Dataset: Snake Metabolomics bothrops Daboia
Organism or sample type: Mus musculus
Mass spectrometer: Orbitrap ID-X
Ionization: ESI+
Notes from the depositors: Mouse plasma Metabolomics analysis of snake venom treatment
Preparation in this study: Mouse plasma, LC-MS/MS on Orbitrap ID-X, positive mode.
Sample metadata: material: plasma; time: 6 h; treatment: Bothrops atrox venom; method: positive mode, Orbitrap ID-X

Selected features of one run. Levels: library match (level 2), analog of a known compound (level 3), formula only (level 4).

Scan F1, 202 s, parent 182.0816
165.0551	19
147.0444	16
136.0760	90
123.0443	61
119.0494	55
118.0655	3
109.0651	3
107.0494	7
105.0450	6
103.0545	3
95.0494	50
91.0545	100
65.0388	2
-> C9H11NO3, seen as [M+H]+. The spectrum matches Tyrosine, NC(Cc1ccc(O)cc1)C(=O)O (MSI level 2).
Assigned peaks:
  m/z 65.0388 C5H5+
  m/z 91.0545 C7H7+ benzyl/tropylium
  m/z 95.0494 C6H7O+ loss of C3H5NO2
  m/z 103.0545 C8H7+ loss of CH5NO3
  m/z 107.0494 C7H7O+ hydroxybenzyl
  m/z 109.0651 C7H9O+ loss of C2H3NO2
  m/z 118.0655 C8H8N+ loss of CH2O2 + H2O
  m/z 119.0494 C8H7O+ loss of CH5NO2
  m/z 123.0443 C7H7O2+ loss of C2H5NO
  m/z 136.0760 C8H10NO+ tyrosine immonium
  m/z 147.0444 C9H7O2+ loss of H2O + NH3
  m/z 165.0551 C9H9O3+ loss of NH3

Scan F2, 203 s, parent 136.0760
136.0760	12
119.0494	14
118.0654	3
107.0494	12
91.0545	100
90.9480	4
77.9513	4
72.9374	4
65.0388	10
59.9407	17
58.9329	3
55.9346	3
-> Ion formula C8H10NO+; adduct and structure open. May be an in-source fragment. Estimated probability 1.00.
Assigned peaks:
  m/z 65.0388 C5H5+ loss of C3H5NO
  m/z 91.0545 C7H7+ loss of CH3NO
  m/z 107.0494 C7H7O+ loss of CH3N
  m/z 119.0494 C8H7O+ loss of NH3
  m/z 136.0760 C8H10NO+ (precursor)

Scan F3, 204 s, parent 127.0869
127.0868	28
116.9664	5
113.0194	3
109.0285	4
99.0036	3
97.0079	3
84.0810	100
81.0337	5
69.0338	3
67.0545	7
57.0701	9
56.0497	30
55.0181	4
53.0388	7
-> Likely formula C6H10N2O ([M+H]+, ion C6H11N2O+). Estimated probability 0.91.
Candidates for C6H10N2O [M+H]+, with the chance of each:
  C=CC1NC(=O)NC1C (in silico) (0.14)
  4-ethyl-5,6-dihydro-1H-pyrimidin-2-one, CCC1=NC(=O)NCC1 (0.10)
  5-ethyl-3,4-dihydro-1H-pyrimidin-2-one, CCC1=CNC(=O)NC1 (0.06)
  5-ethyl-4-methyl-1,3-oxazol-2-amine, CCc1oc(N)nc1C (0.04)
  4-ethyl-5-methyl-1,3-oxazol-2-amine, CCc1nc(N)oc1C (0.04)
  other (0.62)
Assigned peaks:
  m/z 53.0388 C4H5+ loss of C2H6N2O
  m/z 55.0181 C3H3O+ loss of C3H8N2
  m/z 56.0497 C3H6N+ loss of C3H5NO
  m/z 57.0701 C4H9+ loss of C2H2N2O
  m/z 67.0545 C5H7+ loss of CH4N2O
  m/z 81.0337 C5H5O+ loss of CH6N2
  m/z 84.0810 C5H10N+ loss of HNCO
  m/z 127.0868 C6H11N2O+ (precursor)
